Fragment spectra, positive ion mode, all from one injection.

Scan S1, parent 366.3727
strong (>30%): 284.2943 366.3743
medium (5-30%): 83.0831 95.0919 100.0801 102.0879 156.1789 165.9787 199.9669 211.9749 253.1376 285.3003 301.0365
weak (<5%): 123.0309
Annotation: Ion formula C24H48NO+; adduct and structure open. Retention time: 605 s.
Peaks: 366.3743 = C24H48NO+ precursor | 284.2943 = C18H38NO+ loss of C6H10

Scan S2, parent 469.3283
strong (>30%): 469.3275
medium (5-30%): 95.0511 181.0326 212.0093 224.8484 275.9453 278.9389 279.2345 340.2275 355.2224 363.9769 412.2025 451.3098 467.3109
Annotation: Not annotated. Retention time: 451 s.

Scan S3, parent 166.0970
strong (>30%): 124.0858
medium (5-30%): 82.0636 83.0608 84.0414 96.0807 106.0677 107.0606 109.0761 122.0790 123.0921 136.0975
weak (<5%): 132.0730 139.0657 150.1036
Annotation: Ion C8H12N3O+, likely [M+H]+ of C8H11N3O; structure open. Retention time: 613 s.
Peaks: 124.0858 = C6H10N3+ loss of C2H2O | 123.0921 = C7H11N2+ loss of HNCO | 109.0761 = C6H9N2+ loss of C2H3NO | 107.0606 = C6H7N2+ loss of C2H5NO | 96.0807 = C6H10N+ loss of C2H2N2O | 83.0608 = C4H7N2+ loss of C4H5NO
Possible structures for C8H11N3O [M+H]+ (probability): CC(=O)Nc1nc(N)ccc1C (in silico) 0.06 | CC(=O)Nc1cc(C)cc(N)n1 (in silico) 0.05 | CC(=O)Nc1ccc(C)c(N)n1 (in silico) 0.05 | none of these 0.84

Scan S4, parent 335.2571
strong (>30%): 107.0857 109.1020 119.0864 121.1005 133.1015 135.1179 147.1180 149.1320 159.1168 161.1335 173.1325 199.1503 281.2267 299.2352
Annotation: Ion C21H35O3+, likely [M+H]+ of C21H34O3; structure open. Likely class: Steroids and steroid derivatives. Retention time: 325 s.
Peaks: 299.2352 = C21H31O+ loss of 2 H2O | 281.2267 = C21H29+ loss of 3 H2O | 173.1325 = C13H17+ | 161.1335 = C12H17+ | 159.1168 = C12H15+ | 149.1320 = C11H17+ | 147.1180 = C11H15+ | 135.1179 = C10H15+ | 133.1015 = C10H13+ | 121.1005 = C9H13+ | 119.0864 = C9H11+ | 109.1020 = C8H13+ | 107.0857 = C8H11+
Possible structures for C21H34O3 [M+H]+ (probability): 11-Keto-pregnanediol, CC(O)C1CCC2C3CCC4CC(O)CCC4(C)C3C(=O)CC12C 0.34 | CC(=O)C1(O)CCC2C3CCC4CC(O)CCC4(C)C3CCC21C 0.21 | CC1OC(O)C23CCC4C(CCC5CC(O)CCC54C)C2CCC13 0.03 | none of these 0.42

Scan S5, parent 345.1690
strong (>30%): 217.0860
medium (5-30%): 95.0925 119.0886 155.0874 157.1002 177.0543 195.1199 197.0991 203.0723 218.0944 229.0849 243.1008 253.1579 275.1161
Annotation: Ion formula C20H25O5+; adduct and structure open. Retention time: 309 s.
Peaks: 253.1579 = C18H21O+ loss of C2H4O4 | 243.1008 = C15H15O3+ | 229.0849 = C14H13O3+ | 217.0860 = C13H13O3+ | 177.0543 = C10H9O3+ | 157.1002 = C12H13+

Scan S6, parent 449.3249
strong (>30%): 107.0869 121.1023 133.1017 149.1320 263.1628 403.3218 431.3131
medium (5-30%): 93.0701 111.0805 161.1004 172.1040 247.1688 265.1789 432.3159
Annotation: Ion formula probably C27H45O5+. Retention time: 403 s.
Peaks: 431.3131 = C27H43O4+ loss of H2O | 403.3218 = C26H43O3+ loss of CH2O2 | 265.1789 = C16H25O3+ | 263.1628 = C16H23O3+ | 247.1688 = C16H23O2+ | 149.1320 = C11H17+ | 133.1017 = C10H13+ | 121.1023 = C9H13+ | 111.0805 = C7H11O+ | 93.0701 = C7H9+

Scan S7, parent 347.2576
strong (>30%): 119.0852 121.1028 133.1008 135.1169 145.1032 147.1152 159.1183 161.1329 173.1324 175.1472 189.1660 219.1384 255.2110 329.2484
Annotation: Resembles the [M+H-H2O]+ spectrum of a known compound (CC(C=CC(=O)O)C1CCC2C3C(O)CC4CC(O)CCC4(C)C3CCC12C, m/z 373.2737); the precursor differs by -C2H2. Ion formula C22H35O3+. Treat the relationship as a lead only. Retention time: 306 s.
Peaks: 329.2484 = C22H33O2+ loss of H2O | 255.2110 = C19H27+ loss of C3H8O3 | 219.1384 = C14H19O2+ | 175.1472 = C13H19+ | 173.1324 = C13H17+ | 161.1329 = C12H17+ | 135.1169 = C10H15+ | 133.1008 = C10H13+ | 119.0852 = C9H11+

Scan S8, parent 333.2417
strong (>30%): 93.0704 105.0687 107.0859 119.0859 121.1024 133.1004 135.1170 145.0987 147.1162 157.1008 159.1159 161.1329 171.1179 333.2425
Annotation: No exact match. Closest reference: pregnenolone, CC(=O)C1CCC2C3CC=C4CC(O)CCC4(C)C3CCC12C ([M+H]+ 317.2475), shifted by +15.9949 (+O). That gives C21H32O3 ([M+H]+). The link is tentative. Retention time: 286 s.
Peaks: 333.2425 = C21H33O3+ precursor | 171.1179 = C13H15+ | 161.1329 = C12H17+ | 159.1159 = C12H15+ | 157.1008 = C12H13+ | 147.1162 = C11H15+ | 135.1170 = C10H15+ | 133.1004 = C10H13+ | 121.1024 = C9H13+ | 119.0859 = C9H11+ | 107.0859 = C8H11+ | 105.0687 = C8H9+ | 93.0704 = C7H9+

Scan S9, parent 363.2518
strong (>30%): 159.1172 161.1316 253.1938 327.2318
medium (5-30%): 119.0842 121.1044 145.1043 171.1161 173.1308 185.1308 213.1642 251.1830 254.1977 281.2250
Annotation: Ion formula C22H35O4+; adduct and structure open. Retention time: 274 s.
Peaks: 327.2318 = C22H31O2+ loss of 2 H2O | 281.2250 = C21H29+ loss of CH6O4 | 253.1938 = C19H25+ | 213.1642 = C16H21+ | 185.1308 = C14H17+ | 171.1161 = C13H15+ | 161.1316 = C12H17+ | 159.1172 = C12H15+ | 119.0842 = C9H11+

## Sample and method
Listed for the study as a whole: Homo sapiens, Rattus norvegicus
Acquired on: maXis
Preparation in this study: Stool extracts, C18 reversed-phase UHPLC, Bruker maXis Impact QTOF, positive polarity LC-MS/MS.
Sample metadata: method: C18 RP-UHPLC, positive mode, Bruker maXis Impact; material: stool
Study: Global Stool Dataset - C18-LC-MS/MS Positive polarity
